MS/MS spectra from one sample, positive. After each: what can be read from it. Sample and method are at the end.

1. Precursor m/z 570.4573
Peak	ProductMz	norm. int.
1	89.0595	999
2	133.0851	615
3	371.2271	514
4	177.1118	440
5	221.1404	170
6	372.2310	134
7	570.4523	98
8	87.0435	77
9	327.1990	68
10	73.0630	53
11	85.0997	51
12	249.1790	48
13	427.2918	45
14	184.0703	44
C29H64NO9+; most likely C29H60O9 as [M+NH4]+. No structure assigned. Retention time: 5.3 min.
Structure candidates for C29H60O9 [M+NH4]+, most likely first: 0.26 CCCCCCCCCCCC(C)OCCOCCOCCOCCOCCOCCOCCOCCO; 0.14 CCCCCCCCCCCCCOCCOCCOCCOCCOCCOCCOCCOCCO; 0.04 CCCCCCCCCCC(CC)OCCOCCOCCOCCOCCOCCOCCOCCO (in silico); 0.03 CCCCCCC(CCCCCC)OCCOCCOCCOCCOCCOCCOCCOCCO (in silico); 0.53 not listed

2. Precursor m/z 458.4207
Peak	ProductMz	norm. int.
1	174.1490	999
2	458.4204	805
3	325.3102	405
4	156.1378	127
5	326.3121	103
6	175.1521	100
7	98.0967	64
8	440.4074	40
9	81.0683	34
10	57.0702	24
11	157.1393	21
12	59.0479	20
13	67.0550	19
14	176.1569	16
Fragment formulas: 325.3102 C21H41O2+, 174.1490 C9H20NO2+. C27H56NO4+; most likely C27H55NO4 as [M+H]+. No structure assigned. Retention time: 5.3 min.
Structure candidates for C27H55NO4 [M+H]+, most likely first: 0.10 CCCCCCCCCCCCCCCCCC(=O)OC(C)CN(CC(C)O)CC(C)O (in silico); 0.90 not listed

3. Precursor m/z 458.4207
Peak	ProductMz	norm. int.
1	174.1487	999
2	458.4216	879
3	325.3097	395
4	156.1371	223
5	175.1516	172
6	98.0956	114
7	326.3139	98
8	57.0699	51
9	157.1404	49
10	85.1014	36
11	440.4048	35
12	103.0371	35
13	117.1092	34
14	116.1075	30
Fragments: 325.3097 C21H41O2+, 174.1487 C9H20NO2+, 98.0956 C6H12N+. C27H56NO4+; most likely C27H55NO4 as [M+H]+. No structure assigned. Retention time: 5.4 min.
Structure candidates for C27H55NO4 [M+H]+, most likely first: 0.10 CCCCCCCCCCCCCCCCCC(=O)OC(C)CN(CC(C)O)CC(C)O (in silico); 0.90 not listed

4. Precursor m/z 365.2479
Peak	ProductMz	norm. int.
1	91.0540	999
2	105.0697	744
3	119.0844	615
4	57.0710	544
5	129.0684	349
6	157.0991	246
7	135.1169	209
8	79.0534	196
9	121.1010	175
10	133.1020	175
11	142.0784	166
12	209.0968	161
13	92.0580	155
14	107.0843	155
Fragment formulas: 135.1169 C10H15+, 105.0697 C8H9+, 91.0540 C7H7+. The ion is C25H33O2+. Retention time: 5.4 min.

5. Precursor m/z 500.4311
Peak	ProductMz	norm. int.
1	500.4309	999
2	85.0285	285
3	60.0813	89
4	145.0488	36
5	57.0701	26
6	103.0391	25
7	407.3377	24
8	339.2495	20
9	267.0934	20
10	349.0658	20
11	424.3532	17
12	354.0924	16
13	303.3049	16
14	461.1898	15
Assigned ions: 85.0285 C4H5O2+, 60.0813 C3H10N+. CAR 22:0;O, C29H57NO5, [M+H]+; acylcarnitine by its class-specific fragments. Retention time: 5.4 min.

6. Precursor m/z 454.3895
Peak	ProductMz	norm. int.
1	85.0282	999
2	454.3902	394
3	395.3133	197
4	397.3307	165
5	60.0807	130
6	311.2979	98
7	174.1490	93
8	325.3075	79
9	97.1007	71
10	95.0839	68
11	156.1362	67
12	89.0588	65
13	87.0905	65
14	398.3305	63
Lipid: CAR 20:1 (C27H51NO4, [M+H]+). Double-bond position and branching are not determined. Retention time: 5.4 min.

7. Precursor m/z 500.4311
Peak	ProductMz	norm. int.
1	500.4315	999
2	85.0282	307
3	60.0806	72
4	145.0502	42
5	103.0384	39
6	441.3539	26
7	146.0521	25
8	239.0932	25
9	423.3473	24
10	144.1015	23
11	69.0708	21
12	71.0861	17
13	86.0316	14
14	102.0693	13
Level 3: CAR 22:0;O | C29H57NO5 | [M+H]+. The places of the oxygens and of any double bond are not determined. Retention time: 5.4 min.

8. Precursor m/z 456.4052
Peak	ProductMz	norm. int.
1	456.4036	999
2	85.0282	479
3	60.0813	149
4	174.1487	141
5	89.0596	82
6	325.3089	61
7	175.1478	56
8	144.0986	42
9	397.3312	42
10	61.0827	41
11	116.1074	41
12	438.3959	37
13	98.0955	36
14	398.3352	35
Level 3: CAR 20:0 | C27H53NO4 | [M+H]+. Retention time: 5.5 min.

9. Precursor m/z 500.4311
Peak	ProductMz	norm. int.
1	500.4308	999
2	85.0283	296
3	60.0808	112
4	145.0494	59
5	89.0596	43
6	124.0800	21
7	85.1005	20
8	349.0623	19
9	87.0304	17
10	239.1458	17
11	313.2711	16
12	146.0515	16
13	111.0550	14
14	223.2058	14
acylcarnitine; CAR 22:0;O; C29H57NO5; [M+H]+. Only the carbons, unsaturation and extra oxygens of the chain are known. Retention time: 5.5 min.

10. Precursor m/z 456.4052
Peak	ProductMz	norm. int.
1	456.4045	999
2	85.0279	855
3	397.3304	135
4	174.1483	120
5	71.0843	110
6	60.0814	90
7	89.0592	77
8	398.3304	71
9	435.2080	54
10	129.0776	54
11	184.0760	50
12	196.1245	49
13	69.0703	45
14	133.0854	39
CAR 20:0, C27H53NO4, [M+H]+; acylcarnitine by its class-specific fragments. The spectrum gives chain length, not branching or attachment site. Retention time: 5.5 min.

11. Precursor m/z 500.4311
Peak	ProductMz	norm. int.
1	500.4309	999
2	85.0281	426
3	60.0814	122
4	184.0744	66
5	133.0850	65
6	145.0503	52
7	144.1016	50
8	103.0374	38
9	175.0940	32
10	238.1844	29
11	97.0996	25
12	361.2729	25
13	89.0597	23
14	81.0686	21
Level 3: CAR 22:0;O | C29H57NO5 | [M+H]+. Only the carbons, unsaturation and extra oxygens of the chain are known. Retention time: 5.5 min.

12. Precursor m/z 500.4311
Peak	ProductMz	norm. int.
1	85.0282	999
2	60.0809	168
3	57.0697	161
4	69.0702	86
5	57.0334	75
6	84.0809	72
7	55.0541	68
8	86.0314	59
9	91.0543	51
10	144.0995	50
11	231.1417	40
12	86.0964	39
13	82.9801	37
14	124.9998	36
CAR 22:0;O, C29H57NO5, [M+H]+; acylcarnitine by its class-specific fragments. Retention time: 5.5 min.

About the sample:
Organism or sample type: Tunicata
MS platform: 6545 Q-TOF LC/MS
Preparation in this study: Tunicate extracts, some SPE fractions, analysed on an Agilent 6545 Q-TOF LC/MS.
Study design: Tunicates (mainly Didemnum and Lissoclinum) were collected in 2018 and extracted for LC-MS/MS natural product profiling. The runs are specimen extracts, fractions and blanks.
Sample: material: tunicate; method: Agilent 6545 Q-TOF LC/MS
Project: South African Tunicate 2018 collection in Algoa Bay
